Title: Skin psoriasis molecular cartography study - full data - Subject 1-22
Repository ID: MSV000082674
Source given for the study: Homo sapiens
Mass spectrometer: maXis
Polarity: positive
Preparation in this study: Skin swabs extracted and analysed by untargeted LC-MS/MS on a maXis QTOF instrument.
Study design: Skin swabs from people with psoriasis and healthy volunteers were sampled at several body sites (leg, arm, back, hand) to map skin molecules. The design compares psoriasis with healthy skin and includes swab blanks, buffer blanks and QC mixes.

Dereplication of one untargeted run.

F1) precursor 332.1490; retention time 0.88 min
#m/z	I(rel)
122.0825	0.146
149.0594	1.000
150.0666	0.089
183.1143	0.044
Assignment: Ion formula C18H22NO5+; adduct and structure open. Confidence 0.96.
Peak formulas, by exact mass: 149.0594 C9H9O2+ (C9H13NO3 lost)

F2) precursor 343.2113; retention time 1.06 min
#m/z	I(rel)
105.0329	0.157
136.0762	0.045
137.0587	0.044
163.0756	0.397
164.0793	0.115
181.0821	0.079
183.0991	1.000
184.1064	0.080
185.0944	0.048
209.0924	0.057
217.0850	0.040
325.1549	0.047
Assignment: Ion formula C16H32NaO6+; adduct and structure open. Confidence 0.97.
Peak formulas, by exact mass: 105.0329 C7H5O+; 137.0587 C8H9O2+; 163.0756 C10H11O2+ (C6H21NaO4 lost); 181.0821 C8H14NaO3+ (C8H18O3 lost); 183.0991 C8H16NaO3+ (C8H16O3 lost)

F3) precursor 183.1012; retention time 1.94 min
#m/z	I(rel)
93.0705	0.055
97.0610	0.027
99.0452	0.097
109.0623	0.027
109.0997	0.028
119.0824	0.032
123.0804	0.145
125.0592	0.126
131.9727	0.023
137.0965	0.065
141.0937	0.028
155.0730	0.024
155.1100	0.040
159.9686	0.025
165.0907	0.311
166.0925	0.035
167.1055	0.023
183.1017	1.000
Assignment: C10H15O3+; most likely C10H14O3 as [M+H]+. No structure assigned. Confidence 0.92.
Peak formulas, by exact mass: 93.0705 C7H9+ (C3H6O3 lost); 99.0452 C5H7O2+ (C5H8O lost); 123.0804 C8H11O+ (C2H4O2 lost); 125.0592 C7H9O2+ (C3H6O lost); 137.0965 C9H13O+ (CH2O2 lost); 165.0907 C10H13O2+ (H2O lost); 183.1017 C10H15O3+ (precursor)

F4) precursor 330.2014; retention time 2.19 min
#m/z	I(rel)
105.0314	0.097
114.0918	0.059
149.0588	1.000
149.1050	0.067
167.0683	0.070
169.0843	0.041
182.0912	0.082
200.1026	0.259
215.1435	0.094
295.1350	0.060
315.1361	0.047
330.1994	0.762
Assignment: Unknown.

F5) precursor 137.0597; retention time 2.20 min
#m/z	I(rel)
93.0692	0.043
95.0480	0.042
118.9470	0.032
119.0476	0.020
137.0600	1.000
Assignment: C8H9O2+; most likely C8H8O2 as [M+H]+. No structure assigned. Confidence 0.92.
Peak formulas, by exact mass: 93.0692 C7H9+ (CO2 lost); 95.0480 C6H7O+ (C2H2O lost); 137.0600 C8H9O2+ (precursor)
Possible structures for C8H8O2 [M+H]+ (probability): Oxonol, OC1=CC=CC=CC=CO1, p=0.10; 4-acetylcyclohexa-2,4-dien-1-one, CC(=O)C1=CCC(=O)C=C1, p=0.04; 4-Methylbenzoic acid, Cc1ccc(C(=O)O)cc1, p=0.04; not listed, p=0.82

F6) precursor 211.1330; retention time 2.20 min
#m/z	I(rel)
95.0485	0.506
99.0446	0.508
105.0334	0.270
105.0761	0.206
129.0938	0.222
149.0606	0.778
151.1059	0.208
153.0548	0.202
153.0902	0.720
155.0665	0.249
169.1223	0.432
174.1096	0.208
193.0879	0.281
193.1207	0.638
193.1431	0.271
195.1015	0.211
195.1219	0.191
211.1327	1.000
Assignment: Ion formula C12H19O3+; adduct and structure open. Confidence 0.99.
Peak formulas, by exact mass: 95.0485 C6H7O+ (C6H12O2 lost); 99.0446 C5H7O2+ (C7H12O lost); 105.0334 C7H5O+ (C5H14O2 lost); 149.0606 C9H9O2+ (C3H10O lost); 153.0548 C8H9O3+ (C4H10 lost); 153.0902 C9H13O2+ (C3H6O lost); 169.1223 C10H17O2+ (C2H2O lost); 193.1207 C12H17O2+ (H2O lost); 195.1015 C11H15O3+ (CH4 lost); 211.1327 C12H19O3+ (precursor)

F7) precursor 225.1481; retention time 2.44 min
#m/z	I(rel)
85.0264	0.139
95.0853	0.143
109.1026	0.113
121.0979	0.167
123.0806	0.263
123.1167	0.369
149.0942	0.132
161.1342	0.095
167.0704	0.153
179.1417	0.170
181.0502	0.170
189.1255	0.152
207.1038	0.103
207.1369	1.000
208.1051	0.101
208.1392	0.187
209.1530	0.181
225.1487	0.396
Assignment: Ion formula C13H21O3+; adduct and structure open. Confidence 0.99.
Peak formulas, by exact mass: 95.0853 C7H11+ (C6H10O3 lost); 123.0806 C8H11O+ (C5H10O2 lost); 123.1167 C9H15+ (C4H6O3 lost); 167.0704 C9H11O3+ (C4H10 lost); 179.1417 C12H19O+ (CH2O2 lost); 207.1369 C13H19O2+ (H2O lost); 225.1487 C13H21O3+ (precursor)

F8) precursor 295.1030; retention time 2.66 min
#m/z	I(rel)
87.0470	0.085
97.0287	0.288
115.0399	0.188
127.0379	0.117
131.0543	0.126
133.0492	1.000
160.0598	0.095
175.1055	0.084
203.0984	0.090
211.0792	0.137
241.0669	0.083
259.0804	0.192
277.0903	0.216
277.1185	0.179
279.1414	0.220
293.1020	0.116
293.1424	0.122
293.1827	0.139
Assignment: Ion formula C11H19O9+; adduct and structure open. Confidence 0.95.
Peak formulas, by exact mass: 97.0287 C5H5O2+ (C6H14O7 lost); 115.0399 C5H7O3+ (C6H12O6 lost); 127.0379 C6H7O3+ (C5H12O6 lost); 133.0492 C5H9O4+ (C6H10O5 lost); 259.0804 C11H15O7+ (2 H2O lost); 277.0903 C11H17O8+ (H2O lost)

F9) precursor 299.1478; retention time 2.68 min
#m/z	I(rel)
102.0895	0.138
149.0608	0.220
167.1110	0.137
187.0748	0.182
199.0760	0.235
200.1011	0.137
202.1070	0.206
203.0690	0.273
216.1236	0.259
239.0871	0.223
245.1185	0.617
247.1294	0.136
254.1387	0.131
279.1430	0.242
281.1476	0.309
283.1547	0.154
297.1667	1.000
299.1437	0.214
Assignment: No confident match or formula.

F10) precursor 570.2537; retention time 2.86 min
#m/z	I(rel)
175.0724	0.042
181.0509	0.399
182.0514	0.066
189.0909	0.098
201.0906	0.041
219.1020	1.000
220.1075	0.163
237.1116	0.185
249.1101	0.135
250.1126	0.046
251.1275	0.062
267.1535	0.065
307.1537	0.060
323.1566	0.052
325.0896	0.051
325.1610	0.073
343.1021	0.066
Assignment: Ion formula C27H40NO12+; adduct and structure open. Confidence 0.96.
Peak formulas, by exact mass: 181.0509 C12H7NO+•; 189.0909 C12H13O2+; 201.0906 C13H13O2+; 219.1020 C13H15O3+; 237.1116 C13H17O4+; 249.1101 C14H17O4+; 251.1275 C14H19O4+; 307.1537 C17H23O5+; 325.0896 C15H17O8+; 343.1021 C15H19O9+

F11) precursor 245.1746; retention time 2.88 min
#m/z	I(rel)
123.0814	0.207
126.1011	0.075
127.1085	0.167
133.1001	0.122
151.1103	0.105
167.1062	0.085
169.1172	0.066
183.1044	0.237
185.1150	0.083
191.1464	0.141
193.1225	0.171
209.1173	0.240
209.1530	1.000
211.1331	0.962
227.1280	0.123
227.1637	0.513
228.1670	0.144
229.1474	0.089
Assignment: Ion formula C13H25O4+; adduct and structure open. Confidence 0.98.
Peak formulas, by exact mass: 123.0814 C8H11O+ (C5H14O3 lost); 133.1001 C10H13+ (C3H12O4 lost); 167.1062 C10H15O2+ (C3H10O2 lost); 193.1225 C12H17O2+ (CH8O2 lost); 209.1530 C13H21O2+ (2 H2O lost); 211.1331 C12H19O3+ (CH6O lost); 227.1637 C13H23O3+ (H2O lost)

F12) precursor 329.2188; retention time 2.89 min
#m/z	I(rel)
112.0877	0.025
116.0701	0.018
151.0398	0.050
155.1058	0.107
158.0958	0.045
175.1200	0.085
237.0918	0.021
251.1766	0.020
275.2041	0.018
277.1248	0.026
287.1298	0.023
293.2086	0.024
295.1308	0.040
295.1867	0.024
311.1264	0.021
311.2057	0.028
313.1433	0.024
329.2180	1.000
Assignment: C15H29N4O4+; most likely C15H28N4O4 as [M+H]+. No structure assigned. Likely class: Carboxylic acids and derivatives. Confidence 0.95.
Peak formulas, by exact mass: 112.0877 C5H10N3+; 116.0701 C5H10NO2+; 151.0398 C8H7O3+ (C7H22N4O lost); 155.1058 C9H15O2+ (C6H14N4O2 lost); 158.0958 C11H12N+ (C4H17N3O4 lost); 251.1766 C14H23N2O2+ (CH6N2O2 lost); 295.1867 C15H25N3O3+•; 311.2057 C15H27N4O3+ (H2O lost); 329.2180 C15H29N4O4+ (precursor)
